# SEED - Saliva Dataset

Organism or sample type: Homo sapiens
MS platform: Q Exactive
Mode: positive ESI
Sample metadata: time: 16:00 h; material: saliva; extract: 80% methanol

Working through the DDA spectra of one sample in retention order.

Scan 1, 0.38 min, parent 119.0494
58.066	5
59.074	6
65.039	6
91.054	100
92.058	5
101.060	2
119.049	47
Composition C8H7O+; not identified further.
Annotated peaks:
- 65.039 C5H5+ (C3H2O lost)
- 91.054 C7H7+ (CO lost)
- 119.049 C8H7O+ precursor
Candidates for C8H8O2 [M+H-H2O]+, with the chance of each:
- Phenylacetic acid, O=C(O)Cc1ccccc1: 30%
- not listed: 70%

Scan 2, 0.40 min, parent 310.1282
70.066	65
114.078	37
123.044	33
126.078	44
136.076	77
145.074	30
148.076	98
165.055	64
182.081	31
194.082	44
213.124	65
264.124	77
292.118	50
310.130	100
Best formula C15H19NO6 as [M+H]+; not identified further.
Annotated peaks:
- 70.066 C4H8N+
- 123.044 C7H7O2+
- 136.076 C8H10NO+
- 148.076 C9H10NO+
- 165.055 C9H9O3+
- 182.081 C9H12NO3+
- 194.082 C10H12NO3+
- 264.124 C14H18NO4+ (CH2O2 lost)
- 292.118 C15H18NO5+ (H2O lost)
- 310.130 C15H20NO6+ precursor

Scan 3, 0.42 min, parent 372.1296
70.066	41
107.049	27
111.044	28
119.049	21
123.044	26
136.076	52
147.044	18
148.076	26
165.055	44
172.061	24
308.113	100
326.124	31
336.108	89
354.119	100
C16H22NO9+; most likely C16H21NO9 as [M+H]+. No structure assigned.
Annotated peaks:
- 70.066 C4H8N+
- 107.049 C7H7O+
- 111.044 C6H7O2+
- 119.049 C8H7O+
- 123.044 C7H7O2+
- 136.076 C8H10NO+
- 147.044 C9H7O2+
- 148.076 C9H10NO+
- 165.055 C9H9O3+
- 172.061 C7H10NO4+
- 308.113 C15H18NO6+ (CH2O2 + H2O lost)
- 326.124 C15H20NO7+ (CH2O2 lost)
- 336.108 C16H18NO7+ (2 H2O lost)
- 354.119 C16H20NO8+ (H2O lost)

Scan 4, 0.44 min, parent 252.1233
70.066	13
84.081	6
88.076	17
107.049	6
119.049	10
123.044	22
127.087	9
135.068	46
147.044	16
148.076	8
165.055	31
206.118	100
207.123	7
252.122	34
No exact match. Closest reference: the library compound, CC(CO)NC(Cc1ccc(O)cc1)C(=O)O ([M+H]+ 240.1230), shifted by +12.0000 (+C). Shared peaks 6, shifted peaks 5. Ion C13H18NO4+, neutral C13H17NO4. The formula is firmer than the structure.
Annotated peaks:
- 88.076 C4H10NO+
- 119.049 C8H7O+
- 123.044 C7H7O2+
- 135.068 C8H9NO+•
- 147.044 C9H7O2+
- 148.076 C9H10NO+
- 165.055 C9H9O3+ (C4H9NO lost)
- 206.118 C12H16NO2+ (CH2O2 lost)
- 252.122 C13H18NO4+ precursor

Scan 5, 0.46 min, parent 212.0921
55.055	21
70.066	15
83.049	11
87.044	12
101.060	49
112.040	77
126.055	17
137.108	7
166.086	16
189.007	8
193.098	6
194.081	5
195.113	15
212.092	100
C10H14NO4+; most likely C10H13NO4 as [M+H]+. No structure assigned.
Annotated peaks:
- 55.055 C4H7+
- 70.066 C4H8N+
- 83.049 C5H7O+
- 87.044 C4H7O2+
- 101.060 C5H9O2+
- 112.040 C5H6NO2+
- 126.055 C6H8NO2+ (C4H6O2 lost)
- 166.086 C9H12NO2+ (CH2O2 lost)
- 194.081 C10H12NO3+ (H2O lost)
- 212.092 C10H14NO4+ precursor

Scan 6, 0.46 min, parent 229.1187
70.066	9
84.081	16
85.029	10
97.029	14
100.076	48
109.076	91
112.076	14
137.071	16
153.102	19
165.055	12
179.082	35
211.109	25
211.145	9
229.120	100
C10H17N2O4+; most likely C10H16N2O4 as [M+H]+. No structure assigned.
Annotated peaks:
- 70.066 C4H8N+
- 84.081 C5H10N+
- 85.029 C4H5O2+
- 97.029 C5H5O2+
- 100.076 C5H10NO+
- 109.076 C6H9N2+
- 112.076 C6H10NO+
- 137.071 C7H9N2O+ (C3H8O3 lost)
- 153.102 C8H13N2O+ (C2H4O3 lost)
- 165.055 C9H9O3+ (CH8N2O lost)
- 179.082 C9H11N2O2+ (CH6O2 lost)
- 211.109 C10H15N2O3+ (H2O lost)
- 229.120 C10H17N2O4+ precursor
Candidates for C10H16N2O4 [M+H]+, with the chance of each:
- Ophiocoramide, COC(C)C1NC(=O)C2(O)CCCN2C1=O: 21%
- not listed: 79%

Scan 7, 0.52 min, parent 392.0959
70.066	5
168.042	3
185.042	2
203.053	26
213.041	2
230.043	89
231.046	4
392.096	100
C16H19NNaO9+; most likely C16H19NO9 as [M+Na]+. No structure assigned.
Annotated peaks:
- 70.066 C4H8N+
- 203.053 C6H12NaO6+
- 230.043 C10H9NNaO4+
- 392.096 C16H19NNaO9+ precursor
Candidates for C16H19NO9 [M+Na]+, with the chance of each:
- O=C(O)CC1(OC2OC(CO)C(O)C(O)C2O)C(=O)Nc2ccccc21: 16%
- not listed: 84%

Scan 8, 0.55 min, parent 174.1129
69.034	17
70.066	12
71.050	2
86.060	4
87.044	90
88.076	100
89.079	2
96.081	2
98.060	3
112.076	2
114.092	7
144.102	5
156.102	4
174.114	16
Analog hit: 3-hydroxybutyroyl alanine | CC(O)CC(=O)NC(C)C(=O)O | [M+H]+ | delta -1.9793 | +CH2 -O. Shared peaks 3, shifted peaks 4. Ion C8H16NO3+, neutral C8H15NO3. The link is tentative.
Annotated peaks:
- 69.034 C4H5O+
- 86.060 C4H8NO+ (C4H8O2 lost)
- 87.044 C4H7O2+ (C4H9NO lost)
- 88.076 C4H10NO+ (C4H6O2 lost)
- 96.081 C6H10N+ (C2H6O3 lost)
- 98.060 C5H8NO+ (C3H8O2 lost)
- 114.092 C6H12NO+ (C2H4O2 lost)
- 156.102 C8H14NO2+ (H2O lost)
- 174.114 C8H16NO3+ precursor

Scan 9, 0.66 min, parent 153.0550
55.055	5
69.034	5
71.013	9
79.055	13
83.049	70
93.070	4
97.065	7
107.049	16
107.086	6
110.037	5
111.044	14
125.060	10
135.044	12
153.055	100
Composition C8H9O3+; not identified further.
Annotated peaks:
- 55.055 C4H7+ (C4H2O3 lost)
- 69.034 C4H5O+ (C4H4O2 lost)
- 71.013 C3H3O2+ (C5H6O lost)
- 79.055 C6H7+ (C2H2O3 lost)
- 83.049 C5H7O+ (C3H2O2 lost)
- 97.065 C6H9O+ (C2O2 lost)
- 107.049 C7H7O+ (CH2O2 lost)
- 111.044 C6H7O2+ (C2H2O lost)
- 125.060 C7H9O2+ (CO lost)
- 135.044 C8H7O2+ (H2O lost)
- 153.055 C8H9O3+ precursor

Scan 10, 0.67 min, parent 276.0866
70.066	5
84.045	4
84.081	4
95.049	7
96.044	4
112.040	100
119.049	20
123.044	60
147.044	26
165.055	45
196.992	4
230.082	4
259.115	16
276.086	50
Composition C14H14NO5+; not identified further.
Annotated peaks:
- 70.066 C4H8N+
- 84.045 C4H6NO+
- 95.049 C6H7O+
- 112.040 C5H6NO2+
- 119.049 C8H7O+
- 123.044 C7H7O2+
- 147.044 C9H7O2+
- 165.055 C9H9O3+
- 230.082 C13H12NO3+ (CH2O2 lost)
- 276.086 C14H14NO5+ precursor

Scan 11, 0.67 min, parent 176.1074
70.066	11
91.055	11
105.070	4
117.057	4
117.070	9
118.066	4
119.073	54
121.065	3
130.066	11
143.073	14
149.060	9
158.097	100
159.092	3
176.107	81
Composition C11H14NO+; not identified further.
Annotated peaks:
- 70.066 C4H8N+
- 91.055 C7H7+ (C4H7NO lost)
- 117.070 C9H9+ (C2H5NO lost)
- 118.066 C8H8N+ (C3H6O lost)
- 119.073 C8H9N+•
- 130.066 C9H8N+ (C2H6O lost)
- 143.073 C10H9N+•
- 158.097 C11H12N+ (H2O lost)
- 176.107 C11H14NO+ precursor

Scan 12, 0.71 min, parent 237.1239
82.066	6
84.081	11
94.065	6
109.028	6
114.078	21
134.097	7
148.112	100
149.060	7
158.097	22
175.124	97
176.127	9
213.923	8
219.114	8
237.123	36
Composition C12H17N2O3+; not identified further.
Annotated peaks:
- 82.066 C5H8N+
- 84.081 C5H10N+
- 94.065 C6H8N+
- 109.028 C6H5O2+
- 134.097 C9H12N+
- 148.112 C10H14N+ (C2H3NO3 lost)
- 149.060 C9H9O2+ (C3H8N2O lost)
- 158.097 C11H12N+ (CH5NO3 lost)
- 175.124 C11H15N2+ (CH2O3 lost)
- 219.114 C12H15N2O2+ (H2O lost)
- 237.123 C12H17N2O3+ precursor
Candidates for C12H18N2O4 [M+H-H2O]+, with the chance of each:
- pyrraline, NC(CCCCn1c(C=O)ccc1CO)C(=O)O: 25%
- not listed: 75%

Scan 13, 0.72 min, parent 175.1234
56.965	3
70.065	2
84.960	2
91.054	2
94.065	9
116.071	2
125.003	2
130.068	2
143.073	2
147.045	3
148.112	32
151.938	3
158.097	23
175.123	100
Composition C11H15N2+; not identified further. May be an in-source fragment.
Annotated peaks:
- 70.065 C4H8N+
- 91.054 C7H7+ (C4H8N2 lost)
- 94.065 C6H8N+ (C5H7N lost)
- 148.112 C10H14N+ (HCN lost)
- 158.097 C11H12N+ (NH3 lost)
- 175.123 C11H15N2+ precursor

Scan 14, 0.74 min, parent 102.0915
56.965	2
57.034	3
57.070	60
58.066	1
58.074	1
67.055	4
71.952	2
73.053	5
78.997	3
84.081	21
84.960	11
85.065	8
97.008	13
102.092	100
Composition C5H12NO+; not identified further. May be an in-source fragment.
Annotated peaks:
- 57.034 C3H5O+ (C2H7N lost)
- 57.070 C4H9+ (CH3NO lost)
- 67.055 C5H7+ (H2O + NH3 lost)
- 84.081 C5H10N+ (H2O lost)
- 85.065 C5H9O+ (NH3 lost)
- 102.092 C5H12NO+ precursor

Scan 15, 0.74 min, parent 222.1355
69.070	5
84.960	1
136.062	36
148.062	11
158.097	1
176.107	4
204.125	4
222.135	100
Composition C10H16N5O+; not identified further. Class: Imidazopyrimidines.
Annotated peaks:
- 69.070 C5H9+
- 136.062 C5H6N5+ (C5H10O lost)
- 148.062 C6H6N5+ (C4H10O lost)
- 204.125 C10H14N5+ (H2O lost)
- 222.135 C10H16N5O+ precursor

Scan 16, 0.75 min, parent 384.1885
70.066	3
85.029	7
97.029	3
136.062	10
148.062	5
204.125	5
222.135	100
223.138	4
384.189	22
C16H26N5O6+; most likely C16H25N5O6 as [M+H]+. No structure assigned.
Annotated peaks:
- 85.029 C4H5O2+
- 136.062 C5H6N5+
- 204.125 C10H14N5+
- 222.135 C10H16N5O+
- 384.189 C16H26N5O6+ precursor
Candidates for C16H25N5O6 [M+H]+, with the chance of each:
- Dihydrozeatin O-Glucoside, CC(CCNc1ncnc2[nH]cnc12)COC1OC(CO)C(O)C(O)C1O: 22%
- Dihydrozeatin-9-glucoside, CC(CO)CCNc1ncnc2c1ncn2C1OC(CO)C(O)C(O)C1O: 20%
- dihydrozeatin-7-N-glucose, CC(CO)CCNc1ncnc2ncn(C3OC(CO)C(O)C(O)C3O)c12: 19%
- not listed: 39%

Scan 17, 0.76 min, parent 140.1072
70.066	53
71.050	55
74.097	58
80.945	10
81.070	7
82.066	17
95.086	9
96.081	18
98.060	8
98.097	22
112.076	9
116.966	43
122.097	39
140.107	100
Composition C8H14NO+; not identified further.
Annotated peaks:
- 70.066 C4H8N+ (C4H6O lost)
- 71.050 C4H7O+ (C4H7N lost)
- 74.097 C4H12N+ (C4H2O lost)
- 81.070 C6H9+ (C2H5NO lost)
- 82.066 C5H8N+ (C3H6O lost)
- 95.086 C7H11+ (CH3NO lost)
- 96.081 C6H10N+ (C2H4O lost)
- 98.060 C5H8NO+ (C3H6 lost)
- 98.097 C6H12N+ (C2H2O lost)
- 112.076 C6H10NO+ (C2H4 lost)
- 122.097 C8H12N+ (H2O lost)
- 140.107 C8H14NO+ precursor

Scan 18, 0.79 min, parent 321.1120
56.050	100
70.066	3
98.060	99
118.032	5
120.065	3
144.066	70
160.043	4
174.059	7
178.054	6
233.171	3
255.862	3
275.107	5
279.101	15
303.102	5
C12H21N2O6S+; most likely C12H20N2O6S as [M+H]+. No structure assigned.
Annotated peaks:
- 56.050 C3H6N+
- 98.060 C5H8NO+
- 118.032 C4H8NOS+
- 144.066 C6H10NO3+
- 160.043 C6H10NO2S+
- 174.059 C7H12NO2S+
- 178.054 C6H12NO3S+
- 275.107 C11H19N2O4S+ (CH2O2 lost)
- 279.101 C10H19N2O5S+ (C2H2O lost)
- 303.102 C12H19N2O5S+ (H2O lost)
Candidates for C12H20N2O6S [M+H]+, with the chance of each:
- CC(O)=NC(CCSCCC(N=C(C)O)C(=O)O)C(=O)O (in silico): 14%
- not listed: 86%

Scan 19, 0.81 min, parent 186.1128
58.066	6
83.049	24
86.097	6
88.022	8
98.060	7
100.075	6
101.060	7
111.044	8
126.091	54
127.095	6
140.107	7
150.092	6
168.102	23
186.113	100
Composition C9H16NO3+; not identified further.
Annotated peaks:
- 58.066 C3H8N+
- 83.049 C5H7O+
- 86.097 C5H12N+
- 98.060 C5H8NO+ (C4H8O2 lost)
- 100.075 C5H10NO+ (C4H6O2 lost)
- 101.060 C5H9O2+ (C4H7NO lost)
- 111.044 C6H7O2+ (C3H9NO lost)
- 126.091 C7H12NO+ (C2H4O2 lost)
- 140.107 C8H14NO+ (CH2O2 lost)
- 150.092 C9H12NO+ (2 H2O lost)
- 168.102 C9H14NO2+ (H2O lost)
- 186.113 C9H16NO3+ precursor
Candidates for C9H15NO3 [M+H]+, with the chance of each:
- 6-(cyclopropylamino)-6-oxohexanoic acid, O=C(O)CCCCC(=O)NC1CC1: 16%
- not listed: 84%

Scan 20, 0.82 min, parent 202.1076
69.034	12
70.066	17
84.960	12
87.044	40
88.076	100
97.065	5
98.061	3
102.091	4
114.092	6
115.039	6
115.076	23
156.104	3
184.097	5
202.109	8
Composition C9H16NO4+; not identified further.
Annotated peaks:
- 69.034 C4H5O+
- 70.066 C4H8N+
- 87.044 C4H7O2+
- 88.076 C4H10NO+
- 97.065 C6H9O+
- 102.091 C5H12NO+
- 114.092 C6H12NO+ (C3H4O3 lost)
- 115.039 C5H7O3+ (C4H9NO lost)
- 115.076 C6H11O2+ (C3H5NO2 lost)
- 184.097 C9H14NO3+ (H2O lost)
- 202.109 C9H16NO4+ precursor

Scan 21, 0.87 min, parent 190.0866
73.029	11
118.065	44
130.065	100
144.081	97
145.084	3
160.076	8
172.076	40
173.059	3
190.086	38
C11H12NO2+; most likely C11H11NO2 as [M+H]+. No structure assigned.
Annotated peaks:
- 73.029 C3H5O2+
- 118.065 C8H8N+ (C3H4O2 lost)
- 130.065 C9H8N+ (C2H4O2 lost)
- 144.081 C10H10N+ (CH2O2 lost)
- 160.076 C10H10NO+ (CH2O lost)
- 172.076 C11H10NO+ (H2O lost)
- 190.086 C11H12NO2+ precursor
Candidates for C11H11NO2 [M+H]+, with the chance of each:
- 2-hydroxy-3-(1H-indol-3-yl)propanal, O=CC(O)Cc1c[nH]c2ccccc12: 25%
- 2-hydroxy-3-(1H-indol-2-yl)propanal, O=CC(O)Cc1cc2ccccc2[nH]1: 5%
- not listed: 70%

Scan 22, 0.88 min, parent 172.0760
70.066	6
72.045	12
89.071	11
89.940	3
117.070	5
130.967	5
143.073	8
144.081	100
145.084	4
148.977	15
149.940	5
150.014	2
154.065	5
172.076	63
Composition C11H10NO+; not identified further.
Annotated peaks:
- 72.045 C3H6NO+
- 117.070 C9H9+ (C2HNO lost)
- 144.081 C10H10N+ (CO lost)
- 154.065 C11H8N+ (H2O lost)
- 172.076 C11H10NO+ precursor

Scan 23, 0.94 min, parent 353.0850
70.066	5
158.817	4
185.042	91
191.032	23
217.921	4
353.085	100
C14H18NaO9+; most likely C14H18O9 as [M+Na]+. No structure assigned. Class: Organooxygen compounds.
Annotated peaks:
- 185.042 C6H10NaO5+
- 191.032 C8H8NaO4+
- 353.085 C14H18NaO9+ precursor
Candidates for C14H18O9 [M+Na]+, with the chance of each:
- Myrciaphenone A, CC(=O)c1c(O)cc(O)cc1OC1OC(CO)C(O)C(O)C1O: 12%
- Phloracetophenone 4'-O-glucoside, CC(=O)c1c(O)cc(OC2OC(CO)C(O)C(O)C2O)cc1O: 5%
- not listed: 83%

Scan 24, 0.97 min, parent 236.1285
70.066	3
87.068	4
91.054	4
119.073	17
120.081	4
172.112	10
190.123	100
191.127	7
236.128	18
C13H18NO3+; most likely C13H17NO3 as [M+H]+. No structure assigned. Class: Carboxylic acids and derivatives.
Annotated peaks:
- 91.054 C7H7+
- 119.073 C8H9N+•
- 172.112 C12H14N+ (CH2O2 + H2O lost)
- 190.123 C12H16NO+ (CH2O2 lost)
- 236.128 C13H18NO3+ precursor
Candidates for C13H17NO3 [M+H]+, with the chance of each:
- CC(=O)C(C)NC(Cc1ccccc1)C(=O)O (in silico): 19%
- not listed: 81%

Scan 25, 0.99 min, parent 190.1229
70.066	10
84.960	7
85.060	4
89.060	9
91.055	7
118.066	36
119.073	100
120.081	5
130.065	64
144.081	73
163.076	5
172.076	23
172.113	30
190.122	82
Composition C12H16NO+; not identified further. May be an in-source fragment. Possibly an in-source product of 24.
Annotated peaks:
- 70.066 C4H8N+
- 91.055 C7H7+ (C5H9NO lost)
- 118.066 C8H8N+ (C4H8O lost)
- 119.073 C8H9N+•
- 120.081 C8H10N+ (C4H6O lost)
- 130.065 C9H8N+ (C3H8O lost)
- 144.081 C10H10N+ (C2H6O lost)
- 172.113 C12H14N+ (H2O lost)
- 190.122 C12H16NO+ precursor

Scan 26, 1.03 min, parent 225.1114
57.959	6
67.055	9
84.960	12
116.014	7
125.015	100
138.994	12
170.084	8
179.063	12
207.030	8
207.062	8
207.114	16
Unassigned.

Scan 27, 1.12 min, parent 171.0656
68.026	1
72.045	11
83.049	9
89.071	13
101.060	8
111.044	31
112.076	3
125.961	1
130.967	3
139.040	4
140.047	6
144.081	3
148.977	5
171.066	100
C8H11O4+; most likely C8H10O4 as [M+H]+. No structure assigned.
Annotated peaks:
- 83.049 C5H7O+ (C3H4O3 lost)
- 101.060 C5H9O2+ (C3H2O2 lost)
- 111.044 C6H7O2+ (C2H4O2 lost)
- 139.040 C7H7O3+ (CH4O lost)
- 140.047 C7H8O3+•
- 171.066 C8H11O4+ precursor
Candidates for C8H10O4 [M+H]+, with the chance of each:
- COc1cc(O)cc(OC)c1O: 6%
- 2,5-dimethoxybenzene-1,3-diol, COc1cc(O)c(OC)c(O)c1: 4%
- 3,5-dimethoxybenzene-1,2-diol, COc1cc(O)c(O)c(OC)c1: 4%
- not listed: 86%

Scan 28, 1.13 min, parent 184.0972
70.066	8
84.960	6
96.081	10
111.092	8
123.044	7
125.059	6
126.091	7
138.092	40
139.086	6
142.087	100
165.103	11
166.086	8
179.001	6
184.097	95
C9H14NO3+; most likely C9H13NO3 as [M+H]+. No structure assigned.
Annotated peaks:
- 70.066 C4H8N+
- 96.081 C6H10N+ (C3H4O3 lost)
- 123.044 C7H7O2+ (C2H7NO lost)
- 125.059 C7H9O2+ (C2H5NO lost)
- 126.091 C7H12NO+ (C2H2O2 lost)
- 138.092 C8H12NO+ (CH2O2 lost)
- 142.087 C7H12NO2+ (C2H2O lost)
- 166.086 C9H12NO2+ (H2O lost)
- 184.097 C9H14NO3+ precursor

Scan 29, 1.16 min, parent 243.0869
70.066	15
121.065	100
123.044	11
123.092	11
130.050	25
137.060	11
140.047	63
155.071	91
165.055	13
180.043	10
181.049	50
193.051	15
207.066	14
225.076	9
C11H15O6+ fits the precursor and fragments; [M+H]+ of C11H14O6. Structure not assigned.
Annotated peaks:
- 121.065 C8H9O+
- 123.044 C7H7O2+
- 137.060 C8H9O2+
- 140.047 C7H8O3+•
- 155.071 C8H11O3+ (C3H4O3 lost)
- 165.055 C9H9O3+ (C2H6O3 lost)
- 180.043 C9H8O4+•
- 193.051 C10H9O4+ (CH6O2 lost)
- 207.066 C11H11O4+ (2 H2O lost)
- 225.076 C11H13O5+ (H2O lost)

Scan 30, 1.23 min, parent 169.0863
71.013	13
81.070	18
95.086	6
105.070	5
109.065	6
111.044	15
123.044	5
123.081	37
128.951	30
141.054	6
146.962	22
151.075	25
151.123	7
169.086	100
Composition C9H13O3+; not identified further.
Annotated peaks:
- 71.013 C3H3O2+ (C6H10O lost)
- 81.070 C6H9+ (C3H4O3 lost)
- 95.086 C7H11+ (C2H2O3 lost)
- 105.070 C8H9+ (CH2O2 + H2O lost)
- 109.065 C7H9O+ (C2H4O2 lost)
- 111.044 C6H7O2+ (C3H6O lost)
- 123.044 C7H7O2+ (C2H6O lost)
- 123.081 C8H11O+ (CH2O2 lost)
- 141.054 C7H9O3+ (C2H4 lost)
- 151.075 C9H11O2+ (H2O lost)
- 169.086 C9H13O3+ precursor

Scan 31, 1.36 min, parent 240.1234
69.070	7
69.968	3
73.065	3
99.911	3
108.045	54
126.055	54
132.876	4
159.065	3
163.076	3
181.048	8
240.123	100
Composition C12H18NO4+; not identified further.
Annotated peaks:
- 69.070 C5H9+
- 73.065 C4H9O+
- 108.045 C6H6NO+
- 126.055 C6H8NO2+
- 159.065 C7H11O4+ (C5H7N lost)
- 163.076 C10H11O2+ (C2H7NO2 lost)
- 240.123 C12H18NO4+ precursor

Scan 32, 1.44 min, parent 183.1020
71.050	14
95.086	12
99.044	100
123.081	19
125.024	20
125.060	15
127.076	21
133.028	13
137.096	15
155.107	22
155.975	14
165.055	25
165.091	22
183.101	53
C10H15O3+; most likely C10H14O3 as [M+H]+. No structure assigned.
Annotated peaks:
- 71.050 C4H7O+
- 95.086 C7H11+ (C3H4O3 lost)
- 99.044 C5H7O2+ (C5H8O lost)
- 123.081 C8H11O+ (C2H4O2 lost)
- 125.024 C6H5O3+ (C4H10 lost)
- 125.060 C7H9O2+ (C3H6O lost)
- 127.076 C7H11O2+ (C3H4O lost)
- 137.096 C9H13O+ (CH2O2 lost)
- 155.107 C9H15O2+ (CO lost)
- 165.091 C10H13O2+ (H2O lost)
- 183.101 C10H15O3+ precursor

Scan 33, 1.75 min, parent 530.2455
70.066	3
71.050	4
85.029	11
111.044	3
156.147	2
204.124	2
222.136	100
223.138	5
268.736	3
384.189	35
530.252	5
C22H36N5O10+; most likely C22H35N5O10 as [M+H]+. No structure assigned. Class: Fatty Acyls.
Annotated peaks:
- 71.050 C4H7O+
- 85.029 C4H5O2+
- 222.136 C10H16N5O+
- 384.189 C16H26N5O6+
- 530.252 C22H36N5O10+ precursor
Candidates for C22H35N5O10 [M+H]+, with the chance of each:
- CC(CCNc1ncnc2[nH]cnc12)COC1OC(COC2OC(C)C(O)C(O)C2O)C(O)C(O)C1O (in silico): 10%
- not listed: 90%
